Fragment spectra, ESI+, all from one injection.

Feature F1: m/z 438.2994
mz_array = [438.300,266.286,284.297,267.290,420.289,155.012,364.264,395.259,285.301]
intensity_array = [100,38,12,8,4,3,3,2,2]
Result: C21H44NO6P, [M+H]+: LPE O-16:1 or an isomer (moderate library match). Belongs to ether lysophosphatidylethanolamine. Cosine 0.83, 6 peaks. Elutes at 466 s.
Peak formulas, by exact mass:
438.300 C21H45NO6P+ (precursor)
420.289 C21H43NO5P+ (H2O lost)
284.297 C18H38NO+
266.286 C18H36N+

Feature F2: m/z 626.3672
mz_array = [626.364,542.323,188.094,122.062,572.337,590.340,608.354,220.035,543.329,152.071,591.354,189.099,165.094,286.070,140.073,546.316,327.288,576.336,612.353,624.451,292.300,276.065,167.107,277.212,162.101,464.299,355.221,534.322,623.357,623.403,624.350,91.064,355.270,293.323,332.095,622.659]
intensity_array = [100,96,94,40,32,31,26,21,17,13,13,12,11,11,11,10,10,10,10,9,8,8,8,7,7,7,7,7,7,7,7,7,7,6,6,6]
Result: Formula only (level 4): ion C40H49FNO4+; adduct uncertain. Elutes at 467 s.
Peak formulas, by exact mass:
626.364 C40H49FNO4+ (precursor)
612.353 C39H47FNO4+ (CH2 lost)
608.354 C40H47FNO3+ (H2O lost)
591.354 C40H47O4+ (H2FN lost)
576.336 C39H43FNO2+ (CH6O2 lost)
572.337 C40H43FNO+ (3 H2O lost)
542.323 C39H41FN+ (CH8O4 lost)
332.095 C20H14NO4+
327.288 C20H39O3+
292.300 C20H38N+
276.065 C17H10NO3+
188.094 C8H14NO4+
167.107 C10H15O2+
152.071 C8H10NO2+

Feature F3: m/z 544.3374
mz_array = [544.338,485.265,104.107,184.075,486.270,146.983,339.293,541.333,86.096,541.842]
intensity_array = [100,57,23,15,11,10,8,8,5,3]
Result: Level 3: C26H52NO7P | [M+Na]+ | LPC 18:1 or isomer. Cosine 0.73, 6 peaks. Elutes at 468 s.
Peak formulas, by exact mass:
544.338 C26H52NNaO7P+ (precursor)
485.265 C23H43NaO7P+ (C3H9N lost)
104.107 C5H14NO+
86.096 C5H12N+

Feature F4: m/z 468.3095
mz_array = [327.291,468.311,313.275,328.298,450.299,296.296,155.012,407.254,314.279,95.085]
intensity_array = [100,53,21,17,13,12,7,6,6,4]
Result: LPE 17:0, C22H46NO7P, [M+H]+; lysophosphatidylethanolamine by its class-specific fragments. Elutes at 468 s.
Peak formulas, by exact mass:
468.311 C22H47NO7P+ (precursor)
450.299 C22H45NO6P+ (H2O lost)
407.254 C20H40O6P+ (C2H7NO lost)
327.291 C20H39O3+
313.275 C19H37O3+
296.296 C19H38NO+
95.085 C7H11+

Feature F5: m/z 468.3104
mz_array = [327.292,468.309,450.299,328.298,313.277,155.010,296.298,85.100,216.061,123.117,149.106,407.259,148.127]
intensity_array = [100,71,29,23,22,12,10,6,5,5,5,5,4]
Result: Level 3: LPE 17:0 | C22H46NO7P | [M+H]+. Elutes at 469 s.
Peak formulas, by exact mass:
468.309 C22H47NO7P+ (precursor)
450.299 C22H45NO6P+ (H2O lost)
407.259 C20H40O6P+ (C2H7NO lost)
327.292 C20H39O3+
313.277 C19H37O3+
296.298 C19H38NO+
155.010 C3H8O5P+
123.117 C9H15+
85.100 C6H13+

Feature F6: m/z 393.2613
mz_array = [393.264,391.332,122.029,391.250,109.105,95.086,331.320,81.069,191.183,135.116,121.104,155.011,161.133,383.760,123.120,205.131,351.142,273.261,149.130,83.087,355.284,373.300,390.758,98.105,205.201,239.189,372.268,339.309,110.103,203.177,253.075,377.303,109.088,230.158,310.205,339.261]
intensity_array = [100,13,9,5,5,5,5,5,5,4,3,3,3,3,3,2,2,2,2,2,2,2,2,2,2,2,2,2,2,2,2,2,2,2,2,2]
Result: Not annotated. Elutes at 472 s.

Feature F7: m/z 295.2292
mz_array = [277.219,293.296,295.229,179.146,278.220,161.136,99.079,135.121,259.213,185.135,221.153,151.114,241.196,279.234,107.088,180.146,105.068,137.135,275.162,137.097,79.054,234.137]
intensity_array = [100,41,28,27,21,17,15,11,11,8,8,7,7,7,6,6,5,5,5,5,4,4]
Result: Ion C18H31O3+, likely [M+H]+ of C18H30O3; structure open. Class: Fatty Acyls. (p = 0.92). Elutes at 473 s.
Peak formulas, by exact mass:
295.229 C18H31O3+ (precursor)
277.219 C18H29O2+ (H2O lost)
241.196 C18H25+ (3 H2O lost)
221.153 C14H21O2+ (C4H10O lost)
179.146 C12H19O+
151.114 C10H15O+
137.097 C9H13O+
107.088 C8H11+
79.054 C6H7+

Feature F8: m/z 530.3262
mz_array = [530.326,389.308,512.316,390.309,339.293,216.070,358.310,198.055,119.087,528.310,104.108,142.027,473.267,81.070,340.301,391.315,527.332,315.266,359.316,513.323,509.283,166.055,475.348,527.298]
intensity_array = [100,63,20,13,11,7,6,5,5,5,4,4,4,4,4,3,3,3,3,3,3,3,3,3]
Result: LPE 22:4, C27H48NO7P, [M+H]+; lysophosphatidylethanolamine by its class-specific fragments. Elutes at 473 s.
Peak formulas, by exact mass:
530.326 C27H49NO7P+ (precursor)
512.316 C27H47NO6P+ (H2O lost)
473.267 C24H42O7P+ (C3H7N lost)
389.308 C25H41O3+
359.316 C21H43O4+
340.301 C24H38N+
339.293 C21H39O3+
216.070 C12H10NO3+
142.027 C2H9NO4P+
119.087 C9H11+
81.070 C6H9+

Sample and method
Source: Mus musculus
Acquired on: maXis
Preparation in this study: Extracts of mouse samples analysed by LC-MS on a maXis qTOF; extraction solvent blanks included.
Model: MUP-uPA
Genotype: Cd8a knockout
Study: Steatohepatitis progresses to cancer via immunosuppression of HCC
